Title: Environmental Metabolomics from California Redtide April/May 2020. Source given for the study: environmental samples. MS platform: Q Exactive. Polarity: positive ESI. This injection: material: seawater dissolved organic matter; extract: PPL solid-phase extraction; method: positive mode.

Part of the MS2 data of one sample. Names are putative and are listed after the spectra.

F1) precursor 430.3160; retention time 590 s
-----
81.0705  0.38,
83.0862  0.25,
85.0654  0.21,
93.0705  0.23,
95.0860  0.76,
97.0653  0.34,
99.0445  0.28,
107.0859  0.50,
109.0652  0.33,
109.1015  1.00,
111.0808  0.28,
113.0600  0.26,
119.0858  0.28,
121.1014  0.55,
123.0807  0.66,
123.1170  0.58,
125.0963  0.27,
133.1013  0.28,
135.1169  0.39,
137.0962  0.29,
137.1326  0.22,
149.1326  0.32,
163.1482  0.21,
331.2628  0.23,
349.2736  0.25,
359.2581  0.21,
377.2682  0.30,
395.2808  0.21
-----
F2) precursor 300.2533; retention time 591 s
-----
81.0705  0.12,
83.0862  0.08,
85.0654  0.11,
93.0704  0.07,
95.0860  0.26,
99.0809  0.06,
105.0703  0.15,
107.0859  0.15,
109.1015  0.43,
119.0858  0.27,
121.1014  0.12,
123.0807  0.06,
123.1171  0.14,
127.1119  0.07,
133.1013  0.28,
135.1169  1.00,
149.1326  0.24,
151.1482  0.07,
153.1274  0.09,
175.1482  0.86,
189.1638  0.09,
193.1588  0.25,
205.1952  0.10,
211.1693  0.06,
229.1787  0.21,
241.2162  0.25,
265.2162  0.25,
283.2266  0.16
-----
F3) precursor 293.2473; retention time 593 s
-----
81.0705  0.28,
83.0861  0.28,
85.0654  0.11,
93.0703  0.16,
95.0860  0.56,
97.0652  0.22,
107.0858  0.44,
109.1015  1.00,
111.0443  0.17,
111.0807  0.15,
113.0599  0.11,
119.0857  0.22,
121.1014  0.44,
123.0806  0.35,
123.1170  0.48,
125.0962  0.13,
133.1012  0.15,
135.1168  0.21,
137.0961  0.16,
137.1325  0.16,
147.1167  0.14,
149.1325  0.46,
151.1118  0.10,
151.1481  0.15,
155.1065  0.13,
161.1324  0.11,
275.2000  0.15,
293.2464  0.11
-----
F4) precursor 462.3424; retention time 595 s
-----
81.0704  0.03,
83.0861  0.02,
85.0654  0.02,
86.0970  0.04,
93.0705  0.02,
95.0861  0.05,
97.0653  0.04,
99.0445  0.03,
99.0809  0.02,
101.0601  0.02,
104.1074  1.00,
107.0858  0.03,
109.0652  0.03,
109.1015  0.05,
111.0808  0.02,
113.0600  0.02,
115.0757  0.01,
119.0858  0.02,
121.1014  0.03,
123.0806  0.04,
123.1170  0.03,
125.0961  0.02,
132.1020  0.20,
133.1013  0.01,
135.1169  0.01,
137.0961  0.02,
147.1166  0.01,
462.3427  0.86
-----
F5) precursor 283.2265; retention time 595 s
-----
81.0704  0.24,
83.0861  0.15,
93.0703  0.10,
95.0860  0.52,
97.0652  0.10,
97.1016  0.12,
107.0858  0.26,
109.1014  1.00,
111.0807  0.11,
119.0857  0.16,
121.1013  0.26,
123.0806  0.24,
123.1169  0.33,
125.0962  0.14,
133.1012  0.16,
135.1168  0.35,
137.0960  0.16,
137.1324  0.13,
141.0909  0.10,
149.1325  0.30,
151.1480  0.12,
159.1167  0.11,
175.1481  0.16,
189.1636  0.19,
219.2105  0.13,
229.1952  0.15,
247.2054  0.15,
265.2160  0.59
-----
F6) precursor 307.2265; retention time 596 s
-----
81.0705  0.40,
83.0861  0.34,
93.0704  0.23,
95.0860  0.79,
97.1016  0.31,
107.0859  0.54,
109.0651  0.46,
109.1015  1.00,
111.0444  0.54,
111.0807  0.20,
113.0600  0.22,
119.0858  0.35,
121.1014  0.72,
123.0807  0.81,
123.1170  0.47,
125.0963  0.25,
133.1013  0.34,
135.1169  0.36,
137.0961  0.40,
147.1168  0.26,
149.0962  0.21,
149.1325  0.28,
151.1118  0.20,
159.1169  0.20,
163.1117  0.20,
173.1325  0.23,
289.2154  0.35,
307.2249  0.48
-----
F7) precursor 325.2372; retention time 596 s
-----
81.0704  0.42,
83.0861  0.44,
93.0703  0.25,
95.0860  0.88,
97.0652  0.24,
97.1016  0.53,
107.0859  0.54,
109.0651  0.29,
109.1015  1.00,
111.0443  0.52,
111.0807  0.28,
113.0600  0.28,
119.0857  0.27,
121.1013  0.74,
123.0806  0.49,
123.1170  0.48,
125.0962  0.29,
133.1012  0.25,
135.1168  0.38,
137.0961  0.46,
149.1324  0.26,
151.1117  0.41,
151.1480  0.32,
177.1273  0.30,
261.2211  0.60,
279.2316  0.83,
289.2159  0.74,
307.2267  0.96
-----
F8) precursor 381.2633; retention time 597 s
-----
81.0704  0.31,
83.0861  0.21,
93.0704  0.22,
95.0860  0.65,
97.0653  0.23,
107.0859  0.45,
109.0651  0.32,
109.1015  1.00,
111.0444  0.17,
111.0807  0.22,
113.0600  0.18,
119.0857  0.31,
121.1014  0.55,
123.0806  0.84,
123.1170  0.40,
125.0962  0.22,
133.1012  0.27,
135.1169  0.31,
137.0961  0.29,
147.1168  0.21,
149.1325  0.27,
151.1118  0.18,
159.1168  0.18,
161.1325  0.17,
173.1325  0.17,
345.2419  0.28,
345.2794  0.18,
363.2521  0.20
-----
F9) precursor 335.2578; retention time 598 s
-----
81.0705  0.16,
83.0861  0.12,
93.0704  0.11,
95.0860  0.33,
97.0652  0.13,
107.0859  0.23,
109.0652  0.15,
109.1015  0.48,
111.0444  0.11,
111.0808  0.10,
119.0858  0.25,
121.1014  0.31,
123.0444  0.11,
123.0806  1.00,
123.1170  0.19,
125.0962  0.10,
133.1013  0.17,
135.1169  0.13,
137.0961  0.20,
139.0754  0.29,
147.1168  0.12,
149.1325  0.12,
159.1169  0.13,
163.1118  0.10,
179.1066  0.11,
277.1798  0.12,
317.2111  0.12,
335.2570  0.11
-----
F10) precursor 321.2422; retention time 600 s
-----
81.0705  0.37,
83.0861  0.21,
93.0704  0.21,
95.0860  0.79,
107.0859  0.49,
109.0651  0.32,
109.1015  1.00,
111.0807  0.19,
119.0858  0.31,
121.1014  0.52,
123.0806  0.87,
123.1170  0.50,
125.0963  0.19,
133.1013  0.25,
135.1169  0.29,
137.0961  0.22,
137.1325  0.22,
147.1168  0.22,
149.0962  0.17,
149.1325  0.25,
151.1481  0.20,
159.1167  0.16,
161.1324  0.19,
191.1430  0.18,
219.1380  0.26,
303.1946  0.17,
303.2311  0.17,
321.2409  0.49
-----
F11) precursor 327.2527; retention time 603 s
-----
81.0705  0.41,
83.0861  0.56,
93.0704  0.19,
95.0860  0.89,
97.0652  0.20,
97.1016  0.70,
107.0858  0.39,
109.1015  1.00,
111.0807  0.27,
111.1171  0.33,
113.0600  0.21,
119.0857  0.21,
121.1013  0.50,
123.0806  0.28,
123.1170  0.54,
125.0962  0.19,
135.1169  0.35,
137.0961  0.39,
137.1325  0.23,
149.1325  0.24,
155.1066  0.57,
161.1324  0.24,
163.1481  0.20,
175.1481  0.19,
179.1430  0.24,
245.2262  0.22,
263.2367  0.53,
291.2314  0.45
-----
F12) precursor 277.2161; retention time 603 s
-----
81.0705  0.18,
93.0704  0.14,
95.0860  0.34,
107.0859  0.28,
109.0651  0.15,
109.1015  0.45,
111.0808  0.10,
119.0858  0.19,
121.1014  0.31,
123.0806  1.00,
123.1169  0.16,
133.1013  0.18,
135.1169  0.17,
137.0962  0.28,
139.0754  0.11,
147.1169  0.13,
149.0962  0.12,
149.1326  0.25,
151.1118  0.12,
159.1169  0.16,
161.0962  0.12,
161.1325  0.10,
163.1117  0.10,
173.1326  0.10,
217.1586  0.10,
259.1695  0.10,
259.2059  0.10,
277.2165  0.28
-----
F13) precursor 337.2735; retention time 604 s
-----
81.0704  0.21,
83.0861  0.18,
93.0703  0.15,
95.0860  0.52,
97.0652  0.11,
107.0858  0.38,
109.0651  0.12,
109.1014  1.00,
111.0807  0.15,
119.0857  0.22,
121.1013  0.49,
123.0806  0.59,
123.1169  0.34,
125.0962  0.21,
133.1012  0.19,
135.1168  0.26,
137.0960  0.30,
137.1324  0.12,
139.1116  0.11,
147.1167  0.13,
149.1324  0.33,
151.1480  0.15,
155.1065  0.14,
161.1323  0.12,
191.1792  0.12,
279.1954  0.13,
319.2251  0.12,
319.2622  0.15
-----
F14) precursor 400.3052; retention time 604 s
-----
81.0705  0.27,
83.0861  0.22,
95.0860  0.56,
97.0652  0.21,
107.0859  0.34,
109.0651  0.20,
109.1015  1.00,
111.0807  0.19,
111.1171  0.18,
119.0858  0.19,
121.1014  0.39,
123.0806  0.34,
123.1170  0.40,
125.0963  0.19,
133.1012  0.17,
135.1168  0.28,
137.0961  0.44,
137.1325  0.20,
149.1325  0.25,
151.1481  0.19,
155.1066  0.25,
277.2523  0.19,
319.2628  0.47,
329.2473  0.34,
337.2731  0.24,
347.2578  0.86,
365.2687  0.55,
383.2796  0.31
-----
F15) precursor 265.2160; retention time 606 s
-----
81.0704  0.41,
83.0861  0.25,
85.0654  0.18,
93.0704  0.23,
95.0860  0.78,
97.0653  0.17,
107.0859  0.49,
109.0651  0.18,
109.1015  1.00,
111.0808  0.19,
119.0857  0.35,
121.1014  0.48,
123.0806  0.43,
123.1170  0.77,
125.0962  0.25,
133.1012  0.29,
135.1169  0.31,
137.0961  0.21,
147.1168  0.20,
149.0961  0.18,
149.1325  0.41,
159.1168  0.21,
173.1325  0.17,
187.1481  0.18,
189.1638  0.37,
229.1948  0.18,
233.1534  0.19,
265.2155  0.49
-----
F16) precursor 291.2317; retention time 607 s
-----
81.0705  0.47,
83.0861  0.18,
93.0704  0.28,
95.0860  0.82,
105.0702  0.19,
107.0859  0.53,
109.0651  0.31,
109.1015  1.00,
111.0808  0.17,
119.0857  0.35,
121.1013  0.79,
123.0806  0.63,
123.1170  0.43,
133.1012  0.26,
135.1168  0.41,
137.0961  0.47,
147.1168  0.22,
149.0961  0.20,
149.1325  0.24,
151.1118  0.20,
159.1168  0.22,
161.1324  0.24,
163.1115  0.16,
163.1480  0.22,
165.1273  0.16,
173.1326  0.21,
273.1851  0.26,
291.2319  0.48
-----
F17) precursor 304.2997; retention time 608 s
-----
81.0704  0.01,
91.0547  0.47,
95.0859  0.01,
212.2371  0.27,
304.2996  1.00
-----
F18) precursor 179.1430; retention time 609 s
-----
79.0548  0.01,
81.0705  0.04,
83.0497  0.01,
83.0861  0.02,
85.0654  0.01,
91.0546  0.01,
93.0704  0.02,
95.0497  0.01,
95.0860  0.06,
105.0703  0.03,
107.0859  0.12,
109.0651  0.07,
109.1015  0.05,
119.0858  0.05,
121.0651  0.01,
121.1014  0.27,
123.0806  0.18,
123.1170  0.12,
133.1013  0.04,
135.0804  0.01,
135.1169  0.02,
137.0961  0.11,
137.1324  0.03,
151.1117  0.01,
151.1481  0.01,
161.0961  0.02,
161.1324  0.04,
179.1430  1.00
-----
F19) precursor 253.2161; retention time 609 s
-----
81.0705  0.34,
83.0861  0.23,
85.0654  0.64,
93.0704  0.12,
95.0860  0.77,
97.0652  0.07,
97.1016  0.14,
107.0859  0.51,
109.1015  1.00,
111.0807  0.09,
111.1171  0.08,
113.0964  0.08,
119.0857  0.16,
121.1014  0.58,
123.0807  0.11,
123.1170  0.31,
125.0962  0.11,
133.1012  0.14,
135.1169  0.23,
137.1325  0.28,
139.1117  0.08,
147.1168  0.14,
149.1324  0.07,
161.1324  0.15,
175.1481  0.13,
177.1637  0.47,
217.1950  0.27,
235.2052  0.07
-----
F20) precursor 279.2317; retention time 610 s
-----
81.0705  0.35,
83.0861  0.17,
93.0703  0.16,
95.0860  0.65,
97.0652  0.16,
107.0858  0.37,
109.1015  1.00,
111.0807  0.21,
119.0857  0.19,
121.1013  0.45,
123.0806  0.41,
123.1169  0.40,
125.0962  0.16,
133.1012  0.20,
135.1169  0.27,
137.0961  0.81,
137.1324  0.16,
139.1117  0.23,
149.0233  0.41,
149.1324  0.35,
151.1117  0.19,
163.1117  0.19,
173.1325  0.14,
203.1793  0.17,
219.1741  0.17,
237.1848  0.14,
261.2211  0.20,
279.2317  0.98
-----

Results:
F1 (430.3160): Composition C23H44NO6+; not identified further.
Peaks:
  81.0705: C6H9+
  83.0862: C6H11+
  85.0654: C5H9O+
  93.0705: C7H9+
  95.0860: C7H11+
  97.0653: C6H9O+
  99.0445: C5H7O2+
  107.0859: C8H11+
  109.0652: C7H9O+
  109.1015: C8H13+
  111.0808: C7H11O+
  113.0600: C6H9O2+
  119.0858: C9H11+
  123.1170: C9H15+
  125.0963: C8H13O+
  137.1326: C10H17+
  149.1326: C11H17+
  163.1482: C12H19+
  395.2808: C23H39O5+ loss of H2O + NH3
F2 (300.2533): Composition C17H34NO3+; not identified further.
Peaks:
  81.0705: C6H9+
  83.0862: C6H11+
  85.0654: C5H9O+
  93.0704: C7H9+
  95.0860: C7H11+
  99.0809: C6H11O+
  105.0703: C8H9+
  107.0859: C8H11+
  109.1015: C8H13+
  119.0858: C9H11+
  123.1171: C9H15+
  127.1119: C8H15O+
  149.1326: C11H17+
  151.1482: C11H19+
  153.1274: C10H17O+
  189.1638: C14H21+
  205.1952: C15H25+ loss of C2H9NO3
  211.1693: C13H23O2+ loss of C4H11NO
  241.2162: C15H29O2+ loss of C2H5NO
  265.2162: C17H29O2+ loss of H2O + NH3
F3 (293.2473): C19H33O2+; most likely C19H32O2 as [M+H]+. No structure assigned. Class: Fatty Acyls.
Peaks:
  81.0705: C6H9+
  83.0861: C6H11+
  85.0654: C5H9O+
  93.0703: C7H9+
  95.0860: C7H11+
  97.0652: C6H9O+
  107.0858: C8H11+
  109.1015: C8H13+
  111.0443: C6H7O2+
  111.0807: C7H11O+
  113.0599: C6H9O2+
  119.0857: C9H11+
  123.1170: C9H15+
  125.0962: C8H13O+
  137.1325: C10H17+
  147.1167: C11H15+
  149.1325: C11H17+
  151.1118: C10H15O+
  151.1481: C11H19+
  155.1065: C9H15O2+
  161.1324: C12H17+
  293.2464: C19H33O2+ precursor
F4 (462.3424): Composition C24H48NO7+; not identified further.
Peaks:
  95.0861: C7H11+
  97.0653: C6H9O+
  104.1074: C5H14NO+
  109.1015: C8H13+
  132.1020: C6H14NO2+
  462.3427: C24H48NO7+ precursor
F5 (283.2265): Composition C17H31O3+; not identified further.
Peaks:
  81.0704: C6H9+
  83.0861: C6H11+
  93.0703: C7H9+
  95.0860: C7H11+
  97.0652: C6H9O+
  97.1016: C7H13+
  107.0858: C8H11+
  109.1014: C8H13+
  111.0807: C7H11O+
  119.0857: C9H11+
  123.1169: C9H15+
  125.0962: C8H13O+
  137.1324: C10H17+
  141.0909: C8H13O2+
  149.1325: C11H17+
  151.1480: C11H19+
  189.1636: C14H21+ loss of C3H10O3
  219.2105: C16H27+ loss of CH2O2 + H2O
  229.1952: C17H25+ loss of 3 H2O
  247.2054: C17H27O+ loss of 2 H2O
F6 (307.2265): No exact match. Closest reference: FA 18:3;O2 ([M+H-H2O]+ 293.2111), shifted by +14.0157 (+CH2). That gives C19H31O3+. Reads as one more CH2 (methylated form or homolog). The link is tentative. Possibly an in-source product of F7.
Peaks:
  81.0705: C6H9+
  83.0861: C6H11+
  93.0704: C7H9+
  95.0860: C7H11+
  97.1016: C7H13+
  107.0859: C8H11+
  109.0651: C7H9O+
  109.1015: C8H13+
  111.0807: C7H11O+
  119.0858: C9H11+
  123.1170: C9H15+
  125.0963: C8H13O+
  147.1168: C11H15+
  149.1325: C11H17+
  151.1118: C10H15O+
  159.1169: C12H15+
  163.1117: C11H15O+
  173.1325: C13H17+
  307.2249: C19H31O3+ precursor
F7 (325.2372): Composition C19H33O4+; not identified further.
Peaks:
  81.0704: C6H9+
  83.0861: C6H11+
  93.0703: C7H9+
  95.0860: C7H11+
  97.0652: C6H9O+
  97.1016: C7H13+
  107.0859: C8H11+
  109.0651: C7H9O+
  109.1015: C8H13+
  111.0443: C6H7O2+
  111.0807: C7H11O+
  113.0600: C6H9O2+
  119.0857: C9H11+
  123.1170: C9H15+
  125.0962: C8H13O+
  149.1324: C11H17+
  151.1117: C10H15O+
  151.1480: C11H19+
  177.1273: C12H17O+
  307.2267: C19H31O3+ loss of H2O
F8 (381.2633): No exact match. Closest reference: Muronic acid, C=C1C(=O)OC(CCCCCCCCCCCCCC(C)=O)C1C(=O)O ([M+H]+ 367.2479), shifted by +14.0157 (+CH2). Likely C22H36O5, observed as [M+H]+. The link is tentative.
Peaks:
  81.0704: C6H9+
  83.0861: C6H11+
  93.0704: C7H9+
  95.0860: C7H11+
  97.0653: C6H9O+
  107.0859: C8H11+
  109.0651: C7H9O+
  109.1015: C8H13+
  111.0807: C7H11O+
  119.0857: C9H11+
  123.1170: C9H15+
  125.0962: C8H13O+
  147.1168: C11H15+
  149.1325: C11H17+
  159.1168: C12H15+
  161.1325: C12H17+
  173.1325: C13H17+
F9 (335.2578): Composition C21H35O3+; not identified further.
Peaks:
  81.0705: C6H9+
  83.0861: C6H11+
  93.0704: C7H9+
  95.0860: C7H11+
  97.0652: C6H9O+
  107.0859: C8H11+
  109.0652: C7H9O+
  109.1015: C8H13+
  111.0444: C6H7O2+
  111.0808: C7H11O+
  119.0858: C9H11+
  123.0444: C7H7O2+
  123.1170: C9H15+
  125.0962: C8H13O+
  139.0754: C8H11O2+
  147.1168: C11H15+
  149.1325: C11H17+
  159.1169: C12H15+
  163.1118: C11H15O+
  179.1066: C11H15O2+
  277.1798: C17H25O3+ loss of C4H10
  335.2570: C21H35O3+ precursor
F10 (321.2422): Composition C20H33O3+; not identified further.
Peaks:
  81.0705: C6H9+
  83.0861: C6H11+
  93.0704: C7H9+
  95.0860: C7H11+
  107.0859: C8H11+
  109.0651: C7H9O+
  109.1015: C8H13+
  111.0807: C7H11O+
  119.0858: C9H11+
  123.1170: C9H15+
  125.0963: C8H13O+
  137.1325: C10H17+
  147.1168: C11H15+
  149.1325: C11H17+
  151.1481: C11H19+
  159.1167: C12H15+
  161.1324: C12H17+
  191.1430: C13H19O+
  219.1380: C14H19O2+
  321.2409: C20H33O3+ precursor
F11 (327.2527): C19H35O4+; most likely C19H34O4 as [M+H]+. No structure assigned.
Peaks:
  81.0705: C6H9+
  83.0861: C6H11+
  93.0704: C7H9+
  95.0860: C7H11+
  97.0652: C6H9O+
  97.1016: C7H13+
  107.0858: C8H11+
  109.1015: C8H13+
  111.0807: C7H11O+
  111.1171: C8H15+
  113.0600: C6H9O2+
  119.0857: C9H11+
  123.1170: C9H15+
  125.0962: C8H13O+
  137.1325: C10H17+
  149.1325: C11H17+
  155.1066: C9H15O2+
  161.1324: C12H17+
  163.1481: C12H19+
  175.1481: C13H19+
  179.1430: C12H19O+
  245.2262: C18H29+ loss of CH6O4
F12 (277.2161): Composition C18H29O2+; not identified further.
Peaks:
  81.0705: C6H9+
  93.0704: C7H9+
  95.0860: C7H11+
  107.0859: C8H11+
  109.0651: C7H9O+
  109.1015: C8H13+
  111.0808: C7H11O+
  119.0858: C9H11+
  123.1169: C9H15+
  139.0754: C8H11O2+
  147.1169: C11H15+
  149.1326: C11H17+
  151.1118: C10H15O+
  159.1169: C12H15+
  161.0962: C11H13O+
  161.1325: C12H17+
  163.1117: C11H15O+
  173.1326: C13H17+
  217.1586: C15H21O+ loss of C3H8O
  259.2059: C18H27O+ loss of H2O
  277.2165: C18H29O2+ precursor
F13 (337.2735): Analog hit: FA 20:3 | [M+H]+ | delta +30.0106 | +CH2O. That gives C21H36O3 ([M+H]+). Treat the relationship as a lead only. Co-elutes with F14, which gives this ion as a fragment: possibly formed in the source.
Peaks:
  81.0704: C6H9+
  83.0861: C6H11+
  93.0703: C7H9+
  95.0860: C7H11+
  97.0652: C6H9O+
  107.0858: C8H11+
  109.0651: C7H9O+
  109.1014: C8H13+
  111.0807: C7H11O+
  119.0857: C9H11+
  123.1169: C9H15+
  125.0962: C8H13O+
  137.1324: C10H17+
  139.1116: C9H15O+
  147.1167: C11H15+
  149.1324: C11H17+
  151.1480: C11H19+
  161.1323: C12H17+
F14 (400.3052): C22H42NO5+; most likely C22H38O5 as [M+NH4]+. No structure assigned.
Peaks:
  81.0705: C6H9+
  83.0861: C6H11+
  95.0860: C7H11+
  97.0652: C6H9O+
  107.0859: C8H11+
  109.0651: C7H9O+
  109.1015: C8H13+
  111.0807: C7H11O+
  111.1171: C8H15+
  119.0858: C9H11+
  123.1170: C9H15+
  125.0963: C8H13O+
  137.1325: C10H17+
  149.1325: C11H17+
  151.1481: C11H19+
  155.1066: C9H15O2+
  365.2687: C22H37O4+ loss of H2O + NH3
  383.2796: C22H39O5+ loss of NH3
F15 (265.2160): Composition C17H29O2+; not identified further.
Peaks:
  81.0704: C6H9+
  83.0861: C6H11+
  85.0654: C5H9O+
  93.0704: C7H9+
  95.0860: C7H11+
  97.0653: C6H9O+
  107.0859: C8H11+
  109.0651: C7H9O+
  109.1015: C8H13+
  111.0808: C7H11O+
  119.0857: C9H11+
  123.1170: C9H15+
  125.0962: C8H13O+
  147.1168: C11H15+
  149.1325: C11H17+
  187.1481: C14H19+ loss of C3H10O2
  189.1638: C14H21+ loss of C3H8O2
  265.2155: C17H29O2+ precursor
F16 (291.2317): Composition C19H31O2+; not identified further.
Peaks:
  81.0705: C6H9+
  83.0861: C6H11+
  93.0704: C7H9+
  95.0860: C7H11+
  105.0702: C8H9+
  107.0859: C8H11+
  109.0651: C7H9O+
  109.1015: C8H13+
  111.0808: C7H11O+
  119.0857: C9H11+
  123.1170: C9H15+
  147.1168: C11H15+
  149.1325: C11H17+
  151.1118: C10H15O+
  159.1168: C12H15+
  161.1324: C12H17+
  163.1115: C11H15O+
  163.1480: C12H19+
  165.1273: C11H17O+
  173.1326: C13H17+
  291.2319: C19H31O2+ precursor
F17 (304.2997): Benzododecinium, CCCCCCCCCCCC[N+](C)(C)Cc1ccccc1 or a close isomer (C21H38N, [M]+). Class: Benzene and substituted derivatives.
Peaks:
  91.0547: C7H7+
  212.2371: C14H30N+ loss of C7H8
  304.2996: C21H38N+ precursor
Chance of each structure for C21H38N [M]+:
  0.97 Benzododecinium, CCCCCCCCCCCC[N+](C)(C)Cc1ccccc1
  0.03 not listed
F18 (179.1430): Composition C12H19O+; not identified further.
Peaks:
  79.0548: C6H7+
  81.0705: C6H9+ loss of C6H10O
  83.0861: C6H11+ loss of C6H8O
  91.0546: C7H7+ loss of C5H12O
  93.0704: C7H9+ loss of C5H10O
  95.0860: C7H11+ loss of C5H8O
  105.0703: C8H9+ loss of C4H10O
  107.0859: C8H11+ loss of C4H8O
  109.0651: C7H9O+ loss of C5H10
  109.1015: C8H13+ loss of C4H6O
  119.0858: C9H11+ loss of C3H8O
  121.0651: C8H9O+ loss of C4H10
  123.1170: C9H15+ loss of C3H4O
  137.1324: C10H17+ loss of C2H2O
  151.1117: C10H15O+ loss of C2H4
  151.1481: C11H19+ loss of CO
  161.1324: C12H17+ loss of H2O
  179.1430: C12H19O+ precursor
F19 (253.2161): Composition C16H29O2+; not identified further.
Peaks:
  81.0705: C6H9+
  83.0861: C6H11+
  85.0654: C5H9O+
  93.0704: C7H9+
  95.0860: C7H11+
  97.0652: C6H9O+
  97.1016: C7H13+
  107.0859: C8H11+
  109.1015: C8H13+
  111.0807: C7H11O+
  111.1171: C8H15+
  113.0964: C7H13O+
  119.0857: C9H11+
  123.1170: C9H15+
  125.0962: C8H13O+
  137.1325: C10H17+
  139.1117: C9H15O+
  149.1324: C11H17+
  175.1481: C13H19+ loss of C3H10O2
  177.1637: C13H21+ loss of C3H8O2
  217.1950: C16H25+ loss of 2 H2O
F20 (279.2317): Composition C18H31O2+; not identified further.
Peaks:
  81.0705: C6H9+
  83.0861: C6H11+
  93.0703: C7H9+
  95.0860: C7H11+
  97.0652: C6H9O+
  107.0858: C8H11+
  109.1015: C8H13+
  111.0807: C7H11O+
  119.0857: C9H11+
  123.1169: C9H15+
  125.0962: C8H13O+
  137.1324: C10H17+
  139.1117: C9H15O+
  149.1324: C11H17+
  151.1117: C10H15O+
  163.1117: C11H15O+
  203.1793: C15H23+ loss of C3H8O2
  219.1741: C15H23O+ loss of C3H8O
  237.1848: C15H25O2+ loss of C3H6
  261.2211: C18H29O+ loss of H2O
  279.2317: C18H31O2+ precursor
